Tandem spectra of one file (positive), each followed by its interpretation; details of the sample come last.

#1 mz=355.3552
93.0699:252[C7H9+] 95.0855:571[C7H11+] 97.0648:250[C6H9O+] 97.1012:641[C7H13+] 103.0754:999[C5H11O2+] 107.0856:278[C8H11+] 109.1013:342[C8H13+] 111.0804:196[C7H11O+] 117.0910:420[C6H13O2+] 121.1012:441[C9H13+] 125.0961:320[C8H13O+] 135.1168:444[C10H15+] 139.1116:270[C9H15O+] 149.1325:331[C11H17+]
Call: Composition C23H47O2+; not identified further. Likely class: Fatty Acyls. Confidence 0.99. tR 55.8 min.

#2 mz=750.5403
91.0542:115[C7H7+] 93.0699:112[C7H9+] 95.0855:117[C7H11+] 105.0699:94[C8H9+] 119.0855:141[C9H11+] 121.1011:102[C9H13+] 131.0854:96[C10H11+] 133.1011:93[C10H13+] 184.0731:549[C5H15NO4P+] 266.2840:130[C18H36N+] 359.2577:192[C23H35O3+] 361.2732:97[C23H37O3+] 364.2606:245[C18H39NO4P+] 387.2890:999[C25H39O3+]
Call: Composition C43H77NO7P+; not identified further. Confidence 1.00. tR 55.9 min.

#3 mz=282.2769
95.0855:91[C7H11+] 97.1012:148[C7H13+] 109.1012:81[C8H13+] 111.1168:101[C8H15+] 114.0913:115[C6H12NO+] 121.1011:78[C9H13+] 128.1068:92[C7H14NO+] 135.1167:124[C10H15+] 142.1224:62[C8H16NO+] 149.1324:104[C11H17+] 163.1480:72 247.2418:330[C18H31+] 265.2523:274[C18H33O+] 282.2789:999[C18H36NO+ (precursor)]
Call: Composition C18H36NO+; not identified further. Confidence 1.00. tR 57.9 min.

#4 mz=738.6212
252.2684:105[C17H34N+] 264.2684:999[C18H34N+] 280.2996:35 282.2790:104[C18H36NO+] 292.2997:320[C20H38N+] 310.3103:33 312.3260:30 558.5606:39 560.5769:54[C38H74NO+] 576.5711:46[C38H74NO2+]
Call: C44H84NO7+; most likely C44H85NO8 as [M+H-H2O]+. No structure assigned. Confidence 0.97. tR 58.1 min.

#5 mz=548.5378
252.2685:131[C17H34N+] 264.2685:999[C18H34N+] 282.2790:205[C18H36NO+] 284.2947:23
Call: Level 3: Cer 18:1;O2/18:0 | C36H71NO3 | [M+H-H2O]+. tR 58.2 min.

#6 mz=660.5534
93.0697:71[C7H9+] 95.0855:177[C7H11+] 105.0700:72[C8H9+] 109.1011:101[C8H13+] 119.0854:129[C9H11+] 121.1010:189[C9H13+] 133.1012:100[C10H13+] 135.1165:78[C10H15+] 203.1792:240[C15H23+] 269.2267:170[C20H29+] 287.2366:165[C20H31O+] 313.2725:122[C19H37O3+] 339.2890:999[C21H39O3+] 361.2737:144[C23H37O3+]
Call: diacylglycerol; DG 38:5; C41H70O5; [M+NH4]+. tR 58.6 min.

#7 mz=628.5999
95.0856:36 109.1011:24 121.1012:23 250.2527:101[C17H32N+] 252.2682:118[C17H34N+] 262.2528:855[C18H32N+] 264.2683:999[C18H34N+] 280.2631:189[C18H34NO+] 282.2788:205[C18H36NO+] 610.5905:53[C42H76NO+] 628.6025:48[C42H78NO2+ (precursor)]
Call: Lipid: Cer 42:3;O2 (C42H79NO3, [M+H-H2O]+). Sum composition; the individual chains are not resolved. tR 58.6 min.

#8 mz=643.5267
95.0855:127[C7H11+] 121.1011:139[C9H13+] 133.1011:117[C10H13+] 175.1480:166[C13H19+] 189.1635:244[C14H21+] 203.1792:410[C15H23+] 259.2418:202[C19H31+] 269.2260:522[C20H29+] 287.2368:999[C20H31O+] 339.2892:530[C21H39O3+] 361.2733:136[C23H37O3+] 551.4817:144[C38H63O2+] 625.5193:121[C41H69O4+] 643.5286:589[C41H71O5+ (precursor)]
Call: C41H71O5+; most likely C41H70O5 as [M+H]+. No structure assigned. Confidence 0.99. tR 58.7 min.

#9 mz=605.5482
93.0700:65[C7H9+] 95.0856:555[C7H11+] 97.1012:293[C7H13+] 109.1013:395[C8H13+] 111.1169:160[C8H15+] 121.1013:202[C9H13+] 123.1169:193[C9H15+] 135.1169:191[C10H15+] 137.1324:91[C10H17+] 149.1324:108[C11H17+] 247.2418:78[C18H31+] 265.2524:181[C18H33O+] 267.2683:64[C18H35O+] 605.5490:999[C39H73O4+ (precursor)]
Call: C39H73O4+; most likely C39H74O5 as [M+H-H2O]+. No structure assigned. Confidence 0.95. tR 59.2 min.

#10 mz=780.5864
91.0542:35 93.0700:45[C7H9+] 95.0857:53[C7H11+] 105.0697:29 107.0856:48[C8H11+] 109.1015:26 119.0857:36 121.1011:46[C9H13+] 131.0857:21 133.1011:39 135.1170:32 294.3155:122[C20H40N+] 389.3050:999[C25H41O3+] 392.2922:193[C20H43NO4P+]
Call: Composition C45H83NO7P+; not identified further. Likely class: Glycerophospholipids. Confidence 1.00. tR 59.5 min.

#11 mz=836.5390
91.0542:122[C7H7+] 93.0702:65[C7H9+] 95.0853:158[C7H11+] 105.0700:104[C8H9+] 107.0857:75[C8H11+] 109.1010:116[C8H13+] 117.0693:94[C9H9+] 119.0853:65[C9H11+] 131.0850:123[C10H11+] 184.0731:999 185.0775:93 341.3047:242[C21H41O3+] 385.2705:69[C18H42O6P+] 651.5333:599
Call: Lipid: PS 40:6 (C46H78NO10P, [M+H]+). tR 59.5 min.

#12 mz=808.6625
95.0856:30 121.1012:24 252.2684:193[C17H34N+] 253.2719:101 264.2685:999[C18H34N+] 265.2719:583 282.2791:98[C18H36NO+] 283.2825:67 617.6061:42 626.5849:94[C42H76NO2+] 629.6063:161[C39H81O5+] 631.6216:75 647.6162:35 750.5776:31
Call: Lipid: HexCer 18:1;O2/24:2 (C48H89NO8, [M+H]+). tR 60.0 min.

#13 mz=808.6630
95.0855:20 252.2682:200[C17H34N+] 264.2682:999[C18H34N+] 266.2841:23 282.2788:110[C18H36NO+] 616.6022:32 628.6023:123[C42H78NO2+] 630.6172:55[C42H80NO2+] 646.6119:26
Call: Lipid: HexCer 18:1;O2/24:2 (C48H89NO8, [M+H]+). Double-bond positions are not determined. tR 60.1 min.

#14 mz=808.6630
264.2517:33 616.6416:64[C42H82NO+] 628.6027:999[C42H78NO2+] 629.3267:22 630.6067:103 646.6155:450[C42H80NO3+]
Call: C48H90NO8+; most likely C48H91NO9 as [M+H-H2O]+. No structure assigned. Confidence 0.93. tR 60.1 min.

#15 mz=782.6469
252.2685:191[C17H34N+] 264.2685:999[C18H34N+] 282.2791:82[C18H36NO+] 356.3521:30 590.5867:33 602.5871:119[C40H76NO2+] 604.6022:53[C40H78NO2+] 620.5975:32
Call: [M+H]+ of HexCer 18:1;O2/22:1, C46H87NO8 (rule-based lipid annotation). tR 60.2 min.

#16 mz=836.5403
91.0544:135[C7H7+] 93.0698:136[C7H9+] 95.0854:243[C7H11+] 97.1014:129[C7H13+] 105.0697:124[C8H9+] 109.1009:152[C8H13+] 117.0701:128[C9H9+] 119.0852:147[C9H11+] 131.0851:162[C10H11+] 184.0730:712 264.2682:144[C18H34N+] 341.3046:312[C21H41O3+] 651.5344:999 653.6046:278
Call: phosphatidylserine; PS 40:6; C46H78NO10P; [M+H]+. tR 60.5 min.

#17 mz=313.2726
95.0855:218[C7H11+] 97.1012:68[C7H13+] 103.0754:34[C5H11O2+] 109.1012:141[C8H13+] 111.1168:19[C8H15+] 117.0910:18[C6H13O2+] 123.1167:71[C9H15+] 137.1324:29[C10H17+] 151.1480:15[C11H19+] 173.1537:9[C10H21O2+] 221.2264:15[C16H29+] 239.2366:50[C16H31O+] 257.2473:175[C16H33O2+] 313.2733:999[C19H37O3+ (precursor)]
Call: Composition C19H37O3+; not identified further. Likely class: Glycerolipids. Confidence 1.00. tR 60.6 min.

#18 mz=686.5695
93.0699:54[C7H9+] 95.0855:107[C7H11+] 109.1012:93[C8H13+] 119.0854:65[C9H11+] 131.0852:52[C10H11+] 133.1010:50[C10H13+] 145.1011:51[C11H13+] 159.1165:52[C12H15+] 227.1797:50[C17H23+] 285.2780:58[C18H37O2+] 293.2263:65[C22H29+] 311.2369:71[C22H31O+] 341.3045:999[C21H41O3+] 385.2736:176[C25H37O3+]
Call: Lipid DG 18:0_22:6 (C43H72O5, [M+NH4]+), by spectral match. tR 60.6 min.

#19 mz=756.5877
95.0855:70[C7H11+] 97.1012:40 109.1012:52[C8H13+] 121.1012:33 123.1168:29 135.1167:25 294.3152:74[C20H40N+] 337.2734:76[C21H37O3+] 365.3048:999[C23H41O3+] 367.3206:302[C23H43O3+] 369.3358:141[C23H45O3+] 390.2764:53[C20H41NO4P+] 392.2922:176[C20H43NO4P+] 393.3358:24
Call: C43H83NO7P+; most likely C43H82NO7P as [M+H]+. No structure assigned. Confidence 1.00. tR 60.7 min.

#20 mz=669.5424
95.0855:139[C7H11+] 109.1012:83[C8H13+] 171.1167:82[C13H15+] 185.1320:83[C14H17+] 199.1478:102[C15H19+] 213.1637:126[C16H21+] 227.1797:154[C17H23+] 269.2261:203[C20H29+] 283.2419:143[C21H31+] 293.2258:460[C22H29+] 311.2366:997[C22H31O+] 341.3044:717[C21H41O3+] 385.2723:145[C25H37O3+] 669.5438:999[C43H73O5+ (precursor)]
Call: C43H72O5, seen as [M+H]+: DG 18:0_22:6. tR 60.7 min.

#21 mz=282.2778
95.0856:133[C7H11+] 97.1012:180[C7H13+] 100.0757:82[C5H10NO+] 109.1012:96[C8H13+] 111.1169:116[C8H15+] 114.0913:127[C6H12NO+] 121.1012:103[C9H13+] 128.1069:97[C7H14NO+] 135.1168:156[C10H15+] 149.1325:116[C11H17+] 163.1480:81 247.2420:283[C18H31+] 265.2524:226[C18H33O+] 282.2791:999[C18H36NO+ (precursor)]
Call: Composition C18H36NO+; not identified further. Confidence 1.00. tR 61.0 min.

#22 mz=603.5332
93.0699:92[C7H9+] 95.0856:538[C7H11+] 97.1012:290[C7H13+] 107.0856:116[C8H11+] 109.1012:375[C8H13+] 111.1169:146[C8H15+] 121.1012:368[C9H13+] 123.1168:152[C9H15+] 135.1168:365[C10H15+] 149.1324:181[C11H17+] 247.2417:174[C18H31+] 264.2683:215 265.2527:334[C18H33O+] 603.5337:999[C39H71O4+ (precursor)]
Call: C39H71O4+; most likely C39H72O5 as [M+H-H2O]+. No structure assigned. Confidence 0.96. tR 61.2 min.

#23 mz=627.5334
91.0543:453[C7H7+] 95.0856:999[C7H11+] 105.0700:840[C8H9+] 109.1012:590[C8H13+] 117.0700:345[C9H9+] 119.0855:463[C9H11+] 131.0855:598[C10H11+] 133.1012:432[C10H13+] 145.1012:373[C11H13+] 157.1012:384[C12H13+] 269.2263:644[C20H29+] 287.2370:657[C20H31O+] 341.3049:753[C21H41O3+] 627.5341:369[C41H71O4+ (precursor)]
Call: C41H71O4+; most likely C41H72O5 as [M+H-H2O]+. No structure assigned. Confidence 0.93. tR 61.4 min.

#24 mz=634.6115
93.0699:27 95.0855:49[C7H11+] 109.1012:38 121.1011:57[C9H13+] 135.1168:55[C10H15+] 252.2682:287[C17H34N+] 253.2717:209 264.2683:999[C18H34N+] 265.2716:748 282.2789:330[C18H36NO+] 283.2823:248 370.3673:26 371.3710:28 617.6058:155
Call: Lipid: Cer 18:1;O2/23:1 (C41H79NO3, [M+H]+). Double-bond positions are not determined. tR 61.4 min.

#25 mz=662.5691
91.0543:54[C7H7+] 95.0854:68[C7H11+] 105.0700:60[C8H9+] 109.1010:79[C8H13+] 119.0856:120[C9H11+] 121.1005:61[C9H13+] 131.0849:53[C10H11+] 133.1013:84[C10H13+] 147.1171:64[C11H15+] 203.1794:210[C15H23+] 269.2265:136[C20H29+] 287.2369:131[C20H31O+] 341.3047:999[C21H41O3+] 361.2730:109[C23H37O3+]
Call: Level 3: DG 18:0_20:4 | C41H72O5 | [M+NH4]+. tR 61.6 min.

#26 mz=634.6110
95.0856:28 121.1011:32 135.1167:25 252.2682:274[C17H34N+] 264.2683:999[C18H34N+] 282.2789:238[C18H36NO+] 616.6016:56[C41H78NO2+] 634.6191:31[C41H80NO3+ (precursor)]
Call: Cer 18:1;O2/23:1, C41H79NO3, [M+H]+; ceramide by its class-specific fragments. tR 61.6 min.

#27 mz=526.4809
109.1014:118[C8H13+] 133.0858:105 385.2717:230 401.3775:106 417.3736:96 419.3869:492 437.3979:154[C28H53O3+] 455.4095:330[C28H55O4+] 491.4440:107[C32H59O3+] 509.4556:999[C32H61O4+]
Call: Composition C32H64NO4+; not identified further. Likely class: Fatty Acyls. Confidence 0.92. tR 61.9 min.

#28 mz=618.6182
252.2684:127[C17H34N+] 264.2685:999[C18H34N+] 282.2791:226[C18H36NO+] 354.3726:28 600.6096:22
Call: Level 3: Cer 18:1;O2/23:0 | C41H81NO3 | [M+H-H2O]+. tR 62.2 min.

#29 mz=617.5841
93.0699:195[C7H9+] 95.0855:611[C7H11+] 97.0649:265[C6H9O+] 97.1012:313[C7H13+] 107.0855:162[C8H11+] 109.1012:369[C8H13+] 121.1012:355[C9H13+] 123.1166:214[C9H15+] 135.1167:340[C10H15+] 307.2995:999[C21H39O+] 310.3109:198 327.3368:189 334.3101:178 351.3369:165
Call: Best formula C41H76O3 as [M+H]+; not identified further. tR 62.3 min.

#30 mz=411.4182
95.0856:409[C7H11+] 97.1012:498[C7H13+] 103.0755:776[C5H11O2+] 109.1012:288[C8H13+] 117.0911:337[C6H13O2+] 121.1013:325[C9H13+] 125.0961:270[C8H13O+] 135.1169:380[C10H15+] 139.1118:326[C9H15O+] 149.1325:360[C11H17+] 153.1275:271[C10H17O+] 163.1481:263[C12H19+] 167.1430:208[C11H19O+] 411.4195:999[C27H55O2+ (precursor)]
Call: Composition C27H55O2+; not identified further. Likely class: Fatty Acyls. Confidence 0.91. tR 62.4 min.

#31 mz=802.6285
95.0856:29 124.9995:30 184.0731:999[C5H15NO4P+] 185.0766:23 321.3187:20 661.6132:226[C43H81O4+]
Call: Composition C45H89NO8P+; not identified further. Confidence 0.99. tR 62.9 min.

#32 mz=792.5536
91.0543:68[C7H7+] 93.0699:80[C7H9+] 95.0856:128[C7H11+] 109.1012:69[C8H13+] 117.0701:60[C9H9+] 131.0856:59[C10H11+] 184.0733:574[C5H15NO4P+] 185.0771:98 186.0780:52 252.2686:92[C17H34N+] 264.2685:999[C18H34N+] 282.2786:79[C18H36NO+] 294.3160:87[C20H40N+] 651.5331:72
Call: Composition C45H79NO8P+; not identified further. Confidence 1.00. tR 63.0 min.

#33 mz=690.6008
95.0854:261[C7H11+] 97.1011:93[C7H13+] 105.0700:83[C8H9+] 109.1011:172[C8H13+] 119.0855:87[C9H11+] 121.1010:115[C9H13+] 135.1166:88[C10H15+] 203.1790:142[C15H23+] 217.1946:122[C16H25+] 297.2573:139[C22H33+] 315.2676:317[C22H35O+] 341.3041:999[C21H41O3+] 389.3046:543[C25H41O3+] 655.5629:92[C43H75O4+]
Call: [M+NH4]+ of DG 18:0_22:4, C43H76O5 (rule-based lipid annotation). tR 63.0 min.

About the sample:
Source: Mus musculus
Mass spectrometer: LTQ Orbitrap Velos
Sample metadata: time: 6 days; method: LC-MS/MS lipidomics, positive mode, C18 150 mm; extract: MPLEx chloroform/methanol, lipid phase; treatment: West Nile virus E218A mutant; material: brain cortex; strain: C57BL/6J
Study: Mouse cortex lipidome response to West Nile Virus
